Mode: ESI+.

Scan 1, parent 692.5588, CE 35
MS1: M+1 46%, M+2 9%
- 86.0962, 10 = C5H12N+
- 124.9996, 7 = C2H6O4P+
- 184.0732, 100 = C5H15NO4P+
- 692.5587, 5 = C38H79NO7P+ precursor
Interpretation: [M+H]+ of PC O-30:0, C38H78NO7P (rule-based lipid annotation). Elutes at 6.1 min.

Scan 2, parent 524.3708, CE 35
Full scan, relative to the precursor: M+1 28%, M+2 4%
- 60.0807, 5 = C3H10N+
- 86.0963, 19 = C5H12N+
- 104.1068, 79 = C5H14NO+
- 105.1102, 17
- 124.9996, 9 = C2H6O4P+
- 184.0732, 100 = C5H15NO4P+
- 185.0767, 22
Interpretation: [M+H]+ of LPC 18:0, C26H54NO7P (rule-based lipid annotation). Branching and the place of the chain on the backbone are not determined. Elutes at 8.3 min.

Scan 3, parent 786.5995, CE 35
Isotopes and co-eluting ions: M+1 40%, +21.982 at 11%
- 86.0963, 11 = C5H12N+
- 124.9997, 7 = C2H6O4P+
- 184.0733, 100 = C5H15NO4P+
- 786.5991, 6 = C44H85NO8P+ precursor
Interpretation: Fragments are those of a phosphatidylcholine. Mass fits PC 36:2, C44H84NO8P, as [M+H]+. Elutes at 3.5 min.

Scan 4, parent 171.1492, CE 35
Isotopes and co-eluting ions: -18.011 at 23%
- 46.0650, 74 = C2H8N+
- 55.0540, 45 = C4H7+
- 57.0697, 12 = C4H9+
- 68.0492, 10 = C4H6N+
- 72.0442, 100 = C3H6NO+ (C6H13N lost)
- 83.0853, 31 = C6H11+ (C3H8N2O lost)
- 89.0707, 58 = C3H9N2O+ (C6H10 lost)
- 130.1590, 9
- 171.1488, 26 = C9H19N2O+ precursor
Interpretation: [M+H]+ of C9H18N2O: 3-Cyclohexyl-1,1-dimethylurea, CN(C)C(=O)NC1CCCCC1, or an isomer much like it. Likely class: Organic carbonic acids and derivatives. Confidence 0.96. Elutes at 8.2 min.
Ranked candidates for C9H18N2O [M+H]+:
- 3-Cyclohexyl-1,1-dimethylurea, CN(C)C(=O)NC1CCCCC1: 0.46
- other: 0.54

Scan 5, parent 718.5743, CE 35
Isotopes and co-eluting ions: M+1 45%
- 86.0963, 11 = C5H12N+
- 124.9996, 7 = C2H6O4P+
- 184.0732, 100 = C5H15NO4P+
- 718.5729, 5 = C40H81NO7P+ precursor
Interpretation: ether phosphatidylcholine; PC O-32:1; C40H80NO7P; [M+H]+. Elutes at 5.6 min.

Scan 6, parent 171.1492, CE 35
- 46.0650, 80 = C2H8N+
- 55.0541, 33 = C4H7+
- 57.0699, 16 = C4H9+
- 69.0446, 12 = C3H5N2+
- 72.0442, 100 = C3H6NO+ (C6H13N lost)
- 83.0853, 33 = C6H11+ (C3H8N2O lost)
- 85.0192, 10
- 89.0708, 33 = C3H9N2O+ (C6H10 lost)
- 111.1208, 12
- 137.0072, 13
- 159.1753, 10
- 171.1492, 14 = C9H19N2O+ precursor
Interpretation: [M+H]+ of C9H18N2O: 3-Cyclohexyl-1,1-dimethylurea, CN(C)C(=O)NC1CCCCC1, or an isomer much like it. Likely class: Organic carbonic acids and derivatives. Confidence 0.94. Elutes at 8.7 min.
Ranked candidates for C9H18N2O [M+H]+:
- 3-Cyclohexyl-1,1-dimethylurea, CN(C)C(=O)NC1CCCCC1: 0.45
- other: 0.55

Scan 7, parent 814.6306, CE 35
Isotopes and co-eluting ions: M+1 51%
- 86.0962, 12 = C5H12N+
- 124.9996, 8 = C2H6O4P+
- 184.0731, 100 = C5H15NO4P+
- 814.6288, 6 = C46H89NO8P+ precursor
Interpretation: [M+H]+ of PC 38:2, C46H88NO8P (rule-based lipid annotation). Elutes at 5.4 min.

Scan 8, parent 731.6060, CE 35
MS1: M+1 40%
- 86.0962, 10 = C5H12N+
- 124.9996, 7 = C2H6O4P+
- 184.0732, 100 = C5H15NO4P+
Interpretation: sphingomyelin; SM 36:1;O2; C41H83N2O6P; [M+H]+. Elutes at 8.0 min.

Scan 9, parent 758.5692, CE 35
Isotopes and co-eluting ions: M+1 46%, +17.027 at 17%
- 86.0962, 13 = C5H12N+
- 124.9995, 7 = C2H6O4P+
- 184.0732, 100 = C5H15NO4P+
- 758.5699, 5 = C42H81NO8P+ precursor
Interpretation: [M+H]+ of PC 34:2, C42H80NO8P (rule-based lipid annotation). Elutes at 5.7 min.

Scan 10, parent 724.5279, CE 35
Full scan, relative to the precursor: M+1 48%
- 69.0697, 5 = C5H9+
- 79.0541, 10 = C6H7+
- 81.0697, 14 = C6H9+
- 91.0540, 14 = C7H7+
- 93.0697, 13 = C7H9+
- 95.0853, 12 = C7H11+
- 105.0697, 9 = C8H9+
- 107.0853, 7 = C8H11+
- 109.1010, 5 = C8H13+
- 117.0696, 5 = C9H9+
- 119.0853, 11 = C9H11+
- 121.1009, 6 = C9H13+
- 129.0544, 6 = C6H9O3+
- 131.0853, 5 = C10H11+
- 133.1009, 7 = C10H13+
- 203.1790, 8 = C15H23+
- 266.2839, 14 = C18H36N+
- 269.2260, 5 = C20H29+
- 361.2731, 100 = C23H37O3+
- 362.2765, 6
- 364.2604, 43 = C18H39NO4P+
- 583.5068, 5 = C39H67O3+
Interpretation: Ion C41H75NO7P+, likely [M+H]+ of C41H74NO7P; structure open. Likely class: Glycerophospholipids. Confidence 0.99. Elutes at 5.5 min.

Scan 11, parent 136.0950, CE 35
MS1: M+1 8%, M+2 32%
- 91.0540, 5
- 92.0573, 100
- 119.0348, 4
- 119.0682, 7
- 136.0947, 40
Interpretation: Unknown. Elutes at 7.4 min.

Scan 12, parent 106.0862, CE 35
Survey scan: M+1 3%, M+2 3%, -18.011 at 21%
- 41.0385, 4 = C3H5+ (CH7NO2 lost)
- 42.0337, 45 = C2H4N+ (C2H8O2 lost)
- 43.0541, 6 = C3H7+ (CH5NO2 lost)
- 44.0494, 64 = C2H6N+ (C2H6O2 lost)
- 45.0334, 67 = C2H5O+ (C2H7NO lost)
- 70.0649, 100 = C4H8N+ (2 H2O lost)
- 88.0755, 95 = C4H10NO+ (H2O lost)
- 106.0860, 69 = C4H12NO2+ precursor
Interpretation: Diethanolamine, C4H11NO2, [M+H]+, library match (level 2). SMILES OCCNCCO. Elutes at 8.8 min.

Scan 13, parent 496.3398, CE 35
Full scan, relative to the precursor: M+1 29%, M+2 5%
- 60.0806, 4 = C3H10N+
- 86.0963, 20 = C5H12N+
- 104.1068, 80 = C5H14NO+
- 124.9996, 9 = C2H6O4P+
- 184.0731, 100 = C5H15NO4P+
- 496.3387, 15 = C24H51NO7P+ precursor
Interpretation: Level 3: LPC 16:0 | C24H50NO7P | [M+H]+. Elutes at 8.3 min.

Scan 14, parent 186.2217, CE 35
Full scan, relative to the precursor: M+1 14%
- 41.0384, 29 = C3H5+
- 44.0494, 4 = C2H6N+
- 57.0696, 63 = C4H9+
- 62.9288, 37
- 68.0492, 3
- 74.0961, 31 = C4H12N+
- 85.0758, 13
- 86.0961, 4 = C5H12N+
- 103.9554, 3
- 121.9659, 24
- 128.1432, 4 = C8H18N+ (C4H10 lost)
- 130.1587, 43 = C8H20N+ (C4H8 lost)
- 144.9820, 8
- 186.2214, 100 = C12H28N+ precursor
Interpretation: Ion formula C12H28N+; adduct and structure open. Likely class: Organonitrogen compounds. Confidence 1.00. Elutes at 7.3 min.

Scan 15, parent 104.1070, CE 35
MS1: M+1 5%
- 42.0337, 5 = C2H4N+ (C3H10O lost)
- 44.0493, 8 = C2H6N+ (C3H8O lost)
- 45.0334, 20 = C2H5O+ (C3H9N lost)
- 45.0572, 4
- 58.0649, 15 = C3H8N+ dimethyliminium
- 59.0727, 4
- 60.0806, 54 = C3H10N+ protonated trimethylamine
- 104.1067, 100 = C5H14NO+ precursor
Interpretation: [M]+, C5H14NO, C[N+](C)(C)CCO, Choline [level 2]. Elutes at 8.5 min.

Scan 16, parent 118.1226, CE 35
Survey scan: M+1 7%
- 58.0649, 6 = C3H8N+ (C3H8O lost)
- 86.0962, 100 = C5H12N+ (CH4O lost)
- 118.1224, 17 = C6H16NO+ precursor
Interpretation: Ion formula C6H16NO+; adduct and structure open. Confidence 1.00. Elutes at 8.1 min.

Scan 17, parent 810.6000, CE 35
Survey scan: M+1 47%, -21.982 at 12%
- 86.0963, 12 = C5H12N+
- 124.9997, 7 = C2H6O4P+
- 184.0732, 100 = C5H15NO4P+
- 810.5987, 7 = C46H85NO8P+ precursor
Interpretation: Level 3: PC 38:4 | C46H84NO8P | [M+H]+. Elutes at 5.1 min.

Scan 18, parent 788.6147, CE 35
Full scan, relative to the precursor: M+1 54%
- 86.0963, 12 = C5H12N+
- 124.9996, 8 = C2H6O4P+
- 184.0732, 100 = C5H15NO4P+
- 185.0765, 13
- 649.5179, 4
Interpretation: phosphatidylcholine; PC 36:1; C44H86NO8P; [M+H]+. Sum composition; the individual chains are not resolved. Elutes at 5.8 min.

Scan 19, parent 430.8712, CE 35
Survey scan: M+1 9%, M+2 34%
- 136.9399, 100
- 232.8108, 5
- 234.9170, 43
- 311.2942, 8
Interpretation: No annotation. Elutes at 10.0 min.

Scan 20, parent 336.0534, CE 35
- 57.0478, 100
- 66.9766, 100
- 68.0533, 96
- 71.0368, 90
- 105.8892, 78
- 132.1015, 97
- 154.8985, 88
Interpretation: No annotation. Elutes at 8.8 min.

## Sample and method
Source: Homo sapiens
MS platform: Thermo Orbitrap Fusion Lumos Tribrid
Method: HILIC positive mode
Material: CAR-T cells
Treatment: untreated control
Health: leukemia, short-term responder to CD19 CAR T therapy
Run details: outcome: Short term responders
Project: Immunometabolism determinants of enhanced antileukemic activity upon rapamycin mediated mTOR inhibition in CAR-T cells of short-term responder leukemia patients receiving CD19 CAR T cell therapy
